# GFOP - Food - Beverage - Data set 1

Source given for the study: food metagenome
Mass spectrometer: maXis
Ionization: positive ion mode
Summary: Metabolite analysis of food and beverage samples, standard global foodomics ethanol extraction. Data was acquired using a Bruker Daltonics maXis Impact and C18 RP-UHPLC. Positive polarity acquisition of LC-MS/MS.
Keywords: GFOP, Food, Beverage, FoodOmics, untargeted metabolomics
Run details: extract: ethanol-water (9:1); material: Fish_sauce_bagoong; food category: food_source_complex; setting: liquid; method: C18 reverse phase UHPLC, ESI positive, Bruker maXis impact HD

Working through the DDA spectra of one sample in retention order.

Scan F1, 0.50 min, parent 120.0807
65.0402 [3]; 77.0398 [14]; 78.0457 [1]
81.0351 [3]; 91.0548 [47] [C7H7+ loss of CH3N]; 92.0579 [5]
93.0583 [3]; 95.0494 [9]; 102.0462 [10]
103.0543 [100] [C8H7+ loss of NH3]; 104.0574 [13]; 105.0448 [24]
106.0498 [2]; 117.0594 [2]; 118.0652 [13]
120.0806 [21] [C8H10N+ (precursor)]
Result: Ion formula C8H10N+; adduct and structure open.

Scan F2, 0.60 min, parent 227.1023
70.0666 [32]; 84.0452 [77] [C4H6NO+]; 84.0818 [1]
85.0480 [4]; 98.0621 [2]; 116.0708 [45] [C5H10NO2+]
117.0721 [3]; 125.0705 [34] [C6H9N2O+]; 126.0731 [3]
153.0644 [1]; 153.1032 [6]; 154.1040 [1]
165.1073 [1]; 181.0974 [100] [C9H13N2O2+ loss of CH2O2]; 182.1001 [6]
183.1150 [1]; 197.0474 [1]; 209.0910 [10] [C10H13N2O3+ loss of H2O]
209.1249 [1]; 227.1040 [3] [C10H15N2O4+ (precursor)]
Result: [M+H]+ of PyroGlu-Pro (C10H14N2O4); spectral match. O=C1CCC(C(=O)N2CCCC2C(=O)O)N1. Belongs to Organic acids and derivatives / Carboxylic acids and derivatives.

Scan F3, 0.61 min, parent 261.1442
84.0450 [100] [C4H6NO+]; 85.0477 [6]; 86.0970 [70] [C5H12N+]
87.0999 [3]; 100.0754 [3]; 102.0562 [20]
103.0554 [3]; 114.0659 [4]; 120.0795 [4]
129.0664 [29] [C5H9N2O2+]; 132.1021 [46] [C6H14NO2+]; 135.0690 [7]
141.0662 [3]; 152.1049 [2]; 157.0764 [3]
169.1338 [5] [C9H17N2O+ loss of C2H4O4]; 197.1282 [60] [C10H17N2O2+ loss of CH2O2 + H2O]; 198.1279 [4]
202.9525 [3]; 213.9899 [2]; 228.1358 [3]
243.1315 [5]
Result: Ion C11H21N2O5+, likely [M+H]+ of C11H20N2O5; structure open. Class: Carboxylic acids and derivatives.
Structure candidates for C11H20N2O5 [M+H]+, most likely first: 0.43 glutamylisoleucine, CCC(C)C(NC(=O)C(N)CCC(=O)O)C(=O)O; 0.03 Glu-Leu, CC(C)CC(NC(=O)C(N)CCC(=O)O)C(=O)O; 0.03 gamma-Glu-Ile, CCC(C)C(NC(=O)CCC(N)C(=O)O)C(=O)O; 0.51 none of these

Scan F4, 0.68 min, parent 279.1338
70.0670 [3]; 86.0602 [1]; 91.0551 [16] [C7H7+]
92.0584 [1]; 103.0546 [1]; 105.0702 [1]
114.0560 [2]; 116.0707 [25] [C5H10NO2+]; 117.0728 [1]
118.0655 [2] [C8H8N+]; 119.0492 [18] [C8H7O+]; 120.0546 [2]
120.0810 [13]; 121.0852 [2]; 132.0659 [5]
136.0756 [100] [C8H10NO+]; 137.0782 [9]; 147.0450 [2] [C9H7O2+]
181.0965 [2]
Result: Formula C14H18N2O4, ion [M+H]+. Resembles tyrosyl-proline (NC(Cc1ccc(O)cc1)C(=O)N1CCCC1C(=O)O) but not peak for peak; possibly an isomer. Class: Organic acids and derivatives > Carboxylic acids and derivatives.

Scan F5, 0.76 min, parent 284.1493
72.0829 [5]; 103.0552 [5] [C8H7+]; 105.0699 [100] [C8H9+]
106.0733 [11]; 110.0724 [6]; 122.0956 [7] [C8H12N+]
134.0958 [22] [C9H12N+]; 135.0963 [6]; 148.1140 [5]
176.1089 [5]; 183.1121 [10]; 248.1287 [19] [C14H18NO3+ loss of 2 H2O]
266.1388 [62] [C14H20NO4+ loss of H2O]; 267.1407 [11]
Result: Ion C14H22NO5+, likely [M+H]+ of C14H21NO5; structure open.
Structure candidates for C14H21NO5 [M+H]+, most likely first: 0.14 3,4,5,6-tetrahydroxy-2-(2-phenylethylamino)hexanal, O=CC(NCCc1ccccc1)C(O)C(O)C(O)CO; 0.05 OCC1OC(O)(CNCCc2ccccc2)C(O)C1O (in silico); 0.05 OC1COC(O)(CNCCc2ccccc2)C(O)C1O (in silico); 0.03 OCC1(O)OC(CNCCc2ccccc2)C(O)C1O; 0.73 none of these

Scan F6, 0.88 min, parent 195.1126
70.0669 [21]; 98.0601 [100] [C5H8NO+ loss of C5H7NO]; 99.0641 [11]
107.0493 [5] [C7H7O+ loss of C3H8N2O]; 120.0829 [11]; 195.1125 [54] [C10H15N2O2+ (precursor)]
Result: Ion formula C10H15N2O2+; adduct and structure open.

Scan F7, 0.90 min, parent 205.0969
91.0552 [6] [C7H7+]; 115.0542 [19] [C9H7+ loss of C2H6N2O2]; 116.0581 [3]
117.0585 [15]; 118.0650 [95] [C8H8N+ loss of C3H5NO2]; 119.0683 [7]
130.0652 [20] [C9H8N+ indolylmethyl (quinolinium)]; 131.0700 [2]; 132.0804 [33] [C9H10N+ loss of C2H3NO2]
133.0837 [3]; 142.0648 [27] [C10H8N+ loss of CH5NO2]; 143.0725 [53] [C10H9N+•]
144.0478 [2]; 144.0801 [50] [C10H10N+ loss of CH3NO2]; 145.0834 [4]
146.0597 [100] [C9H8NO+ loss of C2H5NO]; 147.0630 [9]; 155.0603 [4]
159.0914 [16] [C10H11N2+ tryptophan immonium]; 160.0761 [3]; 170.0598 [20] [C11H8NO+ loss of H2O + NH3]
188.0701 [16] [C11H10NO2+ loss of NH3]
Result: Putatively Tryptophan (C11H12N2O2, [M+H]+): NC(Cc1c[nH]c2ccccc12)C(=O)O Isomers are not excluded. Belongs to Organoheterocyclic compounds / Indoles and derivatives.

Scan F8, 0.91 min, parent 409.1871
118.0656 [1]; 132.0805 [2]; 144.0802 [5] [C10H10N+]
146.0597 [24] [C9H8NO+]; 147.0630 [2]; 159.0912 [5] [C10H11N2+]
170.0588 [2]; 188.0702 [100] [C11H10NO2+]; 189.0734 [13]
205.0968 [20] [C11H13N2O2+]; 206.0996 [3]
Result: Ion formula C22H25N4O4+; adduct and structure open. Class: Indoles and derivatives.
Structure candidates for C11H12N2O2 [2M+H]+, most likely first: 0.30 Tryptophan, NC(Cc1c[nH]c2ccccc12)C(=O)O; 0.70 none of these

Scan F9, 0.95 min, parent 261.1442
69.0722 [4]; 84.0452 [100] [C4H6NO+]; 85.0290 [3]
85.0491 [5]; 86.0488 [2]; 86.0968 [73] [C5H12N+]
87.1001 [5]; 102.0543 [5]; 114.0555 [2]
130.0491 [39] [C5H8NO3+]; 132.1015 [23] [C6H14NO2+]; 142.0502 [6] [C6H8NO3+]
151.1228 [3]; 152.1082 [8]; 167.0820 [5]
170.1175 [26] [C9H16NO2+ loss of C2H5NO3]; 171.1156 [2]; 197.1285 [4] [C10H17N2O2+ loss of CH2O2 + H2O]
198.1125 [50] [C10H16NO3+ loss of CH5NO2]; 199.1141 [5]; 244.1165 [10]
245.1202 [2]
Result: [M+H]+ of gamma-Glutamylleucine (C11H20N2O5); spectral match. CC(C)CC(NC(=O)CCC(N)C(=O)O)C(=O)O Regioisomers cannot be ruled out by MS2. (Organic acids and derivatives > Carboxylic acids and derivatives)

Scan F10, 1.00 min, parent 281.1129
88.0395 [5] [C3H6NO2+]; 91.0548 [8] [C7H7+ benzyl/tropylium]; 103.0540 [6] [C8H7+]
107.0490 [2] [C7H7O+]; 120.0807 [100] [C8H10N+ phenylalanine immonium]; 121.0848 [9]
130.0659 [6] [C9H8N+]; 131.0501 [4]; 136.0614 [2]
144.0813 [3] [C10H10N+]; 147.0922 [2]; 149.0599 [4] [C9H9O2+]
166.0867 [22] [C9H12NO2+]; 167.0869 [3]; 172.0755 [7] [C11H10NO+]
175.0857 [14] [C10H11N2O+]; 176.0714 [3]; 177.1041 [4]
179.1194 [2]; 182.0613 [7]; 200.0702 [14] [C12H10NO2+ loss of CH7NO3]
235.1055 [2]
Result: Neutral formula C13H16N2O5 ([M+H]+); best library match Asp-Phe, SMILES NC(CC(=O)O)C(=O)NC(Cc1ccccc1)C(=O)O. A positional isomer or stereoisomer could give the same spectrum. (Organic acids and derivatives > Carboxylic acids and derivatives)

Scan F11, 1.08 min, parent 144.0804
89.0391 [4] [C7H5+ loss of C3H5N]; 90.0464 [4]; 91.0547 [18] [C7H7+ loss of C3H3N]
92.0577 [2]; 102.0459 [1]; 103.0542 [8] [C8H7+ loss of C2H3N]
104.0530 [1]; 105.0447 [1]; 115.0542 [65] [C9H7+ loss of CH3N]
116.0587 [14]; 117.0589 [46]; 118.0642 [7]
126.0460 [3]; 127.0541 [8] [C10H7+ loss of NH3]; 128.0503 [9] [C9H6N+ loss of CH4]
129.0551 [4]; 131.0495 [1]; 134.0597 [2]
140.0494 [1]; 141.0561 [1]; 142.0647 [17]
144.0799 [100] [C10H10N+ (precursor)]
Result: Ion formula C10H10N+; adduct and structure open. Class: Indoles and derivatives.

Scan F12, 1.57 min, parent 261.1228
91.0560 [13]; 98.0604 [18] [C5H8NO+]; 107.0494 [99] [C7H7O+]
113.0711 [16] [C5H9N2O+]; 118.0648 [18] [C8H8N+]; 119.0491 [16] [C8H7O+]
120.0810 [18] [C8H10N+]; 130.0657 [16] [C9H8N+]; 132.0814 [31] [C9H10N+]
136.0754 [100] [C8H10NO+]; 137.0769 [9]; 144.0806 [26] [C10H10N+]
146.0597 [91] [C9H8NO+]; 147.0447 [8] [C9H7O2+]; 147.0615 [11]
154.0739 [57] [C7H10N2O2+•]; 155.0802 [32]; 159.0908 [21] [C10H11N2+]
170.0606 [36] [C11H8NO+ loss of C3H9NO2]; 188.0700 [98] [C11H10NO2+ loss of C3H7NO]; 189.0709 [9]
261.1220 [22] [C14H17N2O3+ (precursor)]
Result: [M+H]+ of C14H16N2O3: cyclo(tyrosyl-prolyl), O=C1NC(Cc2ccc(O)cc2)C(=O)N2CCCC12, or an isomer much like it. Class: Carboxylic acids and derivatives.
Structure candidates for C14H16N2O3 [M+H]+, most likely first: 0.97 cyclo(tyrosyl-prolyl), O=C1NC(Cc2ccc(O)cc2)C(=O)N2CCCC12; 0.03 none of these

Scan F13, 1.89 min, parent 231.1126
117.0591 [2]; 118.0643 [6] [C8H8N+]; 130.0654 [17] [C9H8N+ indolylmethyl (quinolinium)]
131.0699 [3]; 142.0662 [2]; 143.0728 [46] [C10H9N+•]
144.0778 [12]; 146.0596 [10] [C9H8NO+ loss of C4H7NO]; 154.0650 [12] [C11H8N+ loss of C2H7NO2]
155.0702 [3]; 156.0805 [12] [C11H10N+ loss of C2H5NO2]; 157.0874 [9]
158.0963 [100] [C11H12N+ loss of C2H3NO2]; 159.0997 [8]; 167.0716 [4]
168.0804 [27] [C12H10N+ loss of CH5NO2]; 169.0854 [7]; 170.0580 [2]
170.0943 [2]; 188.0703 [3] [C11H10NO2+ loss of C2H5N]; 196.0751 [2] [C13H10NO+ loss of H2O + NH3]
214.0858 [2] [C13H12NO2+ loss of NH3]
Result: Putatively Tetrahydroharman-3-carboxylic acid (C13H14N2O2, [M+H]+): c12c([nH]c3ccccc13)C(C)NC(C(=O)O)C2 A positional isomer or stereoisomer could give the same spectrum. Class: Alkaloids and derivatives > Harmala alkaloids.

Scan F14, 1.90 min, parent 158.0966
91.0505 [5]; 106.9910 [3]; 115.0546 [15] [C9H7+ loss of C2H5N]
116.0608 [6]; 117.0590 [11]; 129.0598 [4]
130.0655 [10] [C9H8N+ loss of C2H4]; 141.0707 [5] [C11H9+ loss of NH3]; 142.0662 [9]
143.0724 [100] [C10H9N+•]; 144.0761 [8]; 156.0827 [9]
158.0947 [12] [C11H12N+ (precursor)]
Result: Ion formula C11H12N+; adduct and structure open. Possibly formed in the source.

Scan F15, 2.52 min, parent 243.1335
69.0727 [4]; 84.0451 [100] [C4H6NO+]; 85.0474 [6]
86.0969 [88] [C5H12N+]; 87.1016 [7]; 113.0727 [2]
129.0660 [13] [C5H9N2O2+]; 132.1021 [26] [C6H14NO2+]; 133.1076 [4]
197.1281 [15] [C10H17N2O2+ loss of CH2O2]
Result: Ion formula C11H19N2O4+; adduct and structure open. Class: Carboxylic acids and derivatives.

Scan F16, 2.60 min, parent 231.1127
70.0688 [4]; 115.0523 [4]; 117.0667 [3] [C4H9N2O2+]
118.0627 [4]; 125.0698 [4]; 130.0644 [20] [C9H8N+ indolylmethyl (quinolinium)]
143.0732 [46] [C10H9N+•]; 144.0786 [10]; 146.0584 [7]
154.0632 [9]; 155.0715 [5]; 156.0797 [14]
157.0875 [17]; 158.0968 [100] [C11H12N+ loss of C2H3NO2]; 159.1021 [9]
167.0741 [5]; 168.0796 [31]; 169.0851 [8]
172.0760 [4]; 181.0972 [22]; 188.0691 [5]
214.0893 [4]
Result: Tetrahydroharman-3-carboxylic acid, C13H14N2O2, [M+H]+, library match (level 2). SMILES CC1NC(C(=O)O)Cc2c1[nH]c1ccccc21. Compound class: Harmala alkaloids.

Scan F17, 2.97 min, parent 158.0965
115.0534 [9] [C9H7+ loss of C2H5N]; 116.0613 [5]; 117.0579 [8]
128.0497 [2]; 130.0637 [6]; 131.0698 [1]
141.0609 [1]; 142.0645 [10] [C10H8N+ loss of CH4]; 143.0727 [100] [C10H9N+•]
144.0748 [10]; 156.0795 [4]; 158.0963 [13] [C11H12N+ (precursor)]
Result: Ion formula C11H12N+; adduct and structure open. Possibly formed in the source.

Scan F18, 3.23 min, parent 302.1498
70.0667 [2]; 114.0552 [8]; 115.0560 [2]
116.0712 [10]; 117.0573 [4]; 118.0632 [3]
125.0723 [4]; 130.0650 [11]; 132.0809 [39] [C9H10N+]
133.0835 [2]; 140.0689 [2]; 142.0644 [10]
144.0802 [11] [C10H10N+]; 145.0823 [2]; 159.0914 [100] [C10H11N2+]
160.0939 [10]; 170.0598 [18] [C11H8NO+]; 171.0676 [2]
183.0477 [3]; 230.1152 [2]; 285.1206 [5]
286.1240 [2]
Result: Level 3: C16H19N3O3 | [M+H]+ | trp-pro or isomer | NC(Cc1c[nH]c2ccccc12)C(=O)N1CCCC1C(=O)O. (Organic acids and derivatives > Carboxylic acids and derivatives)

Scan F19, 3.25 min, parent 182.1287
69.0581 [2]; 70.0650 [1]; 81.0736 [2]
82.0667 [1]; 96.0556 [2]; 112.0852 [1]
112.1115 [3]; 119.0497 [2]; 124.0508 [99] [C5H6N3O+ loss of C4H10]
125.0481 [2]; 126.0656 [15] [C5H8N3O+ loss of C4H8]; 138.0628 [4]
139.0739 [100] [C6H9N3O+•]; 140.0802 [18]; 144.0822 [1]
152.0824 [2]; 153.0891 [1]; 154.1295 [1]
182.1282 [16] [C9H16N3O+ (precursor)]
Result: Ion C9H16N3O+, likely [M+H]+ of C9H15N3O; structure open.

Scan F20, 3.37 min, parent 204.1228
86.0969 [42] [C5H12N+]; 103.0545 [15] [C8H7+]; 107.0493 [2]
120.0806 [100] [C8H10N+ loss of CH8O4]; 131.0677 [2]; 157.0838 [2]
158.1002 [2]
Result: Ion formula C9H18NO4+; adduct and structure open. Class: Carboxylic acids and derivatives.

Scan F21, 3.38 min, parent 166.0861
77.0399 [2]; 79.0539 [3] [C6H7+ loss of C3H5NO2]; 84.9603 [2]
91.0559 [8]; 93.0705 [4] [C7H9+ loss of C2H3NO2]; 95.0499 [3] [C6H7O+ loss of C3H5NO]
102.0464 [1]; 103.0544 [70] [C8H7+ loss of CH5NO2]; 104.0583 [6]
105.0438 [2]; 107.0495 [2] [C7H7O+ loss of C2H5NO]; 118.0645 [3] [C8H8N+ loss of CH4O2]
119.0749 [2]; 120.0808 [100] [C8H10N+ phenylalanine immonium]; 121.0835 [11]
Result: Neutral formula C9H11NO2 ([M+H]+); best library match Phenylalanine, SMILES NC(Cc1ccccc1)C(=O)O. Belongs to Organic acids and derivatives > Carboxylic acids and derivatives.

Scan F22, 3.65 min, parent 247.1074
70.0665 [10]; 98.0599 [17] [C5H8NO+]; 103.0540 [8] [C8H7+]
118.0646 [9] [C8H8N+]; 120.0807 [80] [C8H10N+]; 121.0832 [9]
130.0656 [19] [C9H8N+ indolylmethyl (quinolinium)]; 132.0808 [21] [C9H10N+]; 142.0649 [10] [C10H8N+]
144.0799 [17] [C10H10N+]; 146.0597 [46] [C9H8NO+]; 147.0622 [4]
153.0664 [10] [C7H9N2O2+ loss of C6H6O]; 154.0739 [100] [C7H10N2O2+•]; 155.0765 [9]
159.0917 [57] [C10H11N2+ tryptophan immonium]; 160.0941 [5]; 170.0598 [19] [C11H8NO+ loss of C2H7NO2]
172.1120 [14] [C12H14N+ loss of CHNO3]; 188.0697 [30] [C11H10NO2+ loss of C2H5NO]; 217.1334 [7]
245.1294 [14]
Result: [M+H]+ of C13H14N2O3: N-Acetyltryptophan, CC(=O)NC(Cc1c[nH]c2ccccc12)C(=O)O. Class: Carboxylic acids and derivatives.
Structure candidates for C13H14N2O3 [M+H]+, most likely first: 0.95 N-Acetyltryptophan, CC(=O)NC(Cc1c[nH]c2ccccc12)C(=O)O; 0.05 none of these

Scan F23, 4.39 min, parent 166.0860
79.0546 [9] [C6H7+ loss of C3H5NO2]; 91.0541 [10] [C7H7+ benzyl/tropylium]; 93.0702 [11] [C7H9+ loss of C2H3NO2]
103.0542 [85] [C8H7+ loss of CH5NO2]; 104.0587 [10]; 105.0454 [5]
119.0704 [4]; 120.0807 [100] [C8H10N+ phenylalanine immonium]; 121.0864 [7]
Result: C9H11NO2, seen as [M+H]+. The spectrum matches Phenylalanine, NC(Cc1ccccc1)C(=O)O (MSI level 2). Belongs to Carboxylic acids and derivatives.

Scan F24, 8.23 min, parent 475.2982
251.0462 [92] [C12H12O4P+]; 252.0501 [16]; 307.1095 [100] [C16H20O4P+]
308.1104 [21]; 309.1114 [6]; 325.1139 [4]
363.1741 [95]; 364.1754 [18]; 419.2363 [7]
Result: Ion C28H44O4P+, likely [M+H]+ of C28H43O4P; structure open. Class: Organic phosphoric acids and derivatives.
Structure candidates for C28H43O4P [M+H]+, most likely first: 0.30 bis(2,4-ditert-butylphenyl) hydrogen phosphate, CC(C)(C)c1ccc(OP(=O)(O)Oc2ccc(C(C)(C)C)cc2C(C)(C)C)c(C(C)(C)C)c1; 0.07 bis(2,6-ditert-butylphenyl) hydrogen phosphate, CC(C)(C)c1cccc(C(C)(C)C)c1OP(=O)(O)Oc1c(C(C)(C)C)cccc1C(C)(C)C; 0.04 CC(C)(C)CC(C)(C)c1ccc(OP(=O)(O)Oc2ccc(C(C)(C)CC(C)(C)C)cc2)cc1; 0.03 bis(3,5-ditert-butylphenyl) hydrogen phosphate, CC(C)(C)c1cc(OP(=O)(O)Oc2cc(C(C)(C)C)cc(C(C)(C)C)c2)cc(C(C)(C)C)c1; 0.56 none of these

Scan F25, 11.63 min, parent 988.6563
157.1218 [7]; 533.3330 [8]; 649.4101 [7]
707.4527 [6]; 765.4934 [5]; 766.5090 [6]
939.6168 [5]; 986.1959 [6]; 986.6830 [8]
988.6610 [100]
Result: No annotation.

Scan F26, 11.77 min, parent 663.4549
383.1424 [10]; 439.2061 [30]; 440.2089 [11]
495.2663 [100] [C30H40O4P+]; 496.2722 [26]; 497.2743 [8]
551.3285 [82] [C34H48O4P+]; 552.3328 [28]; 553.3460 [9]
607.3911 [47] [C38H56O4P+ loss of C4H8]; 608.4006 [18] [C38H57O4P+•]; 609.4049 [4]
663.4534 [15] [C42H64O4P+ (precursor)]
Result: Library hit: Tris(2,4-di-tert-butylphenyl)phosphate; C42H63O4P; [M+H]+; CC(C)(C)c1ccc(OP(=O)(Oc2ccc(C(C)(C)C)cc2C(C)(C)C)Oc2ccc(C(C)(C)C)cc2C(C)(C)C)c(C(C)(C)C)c1. Belongs to Organic acids and derivatives > Organic phosphoric acids and derivatives.
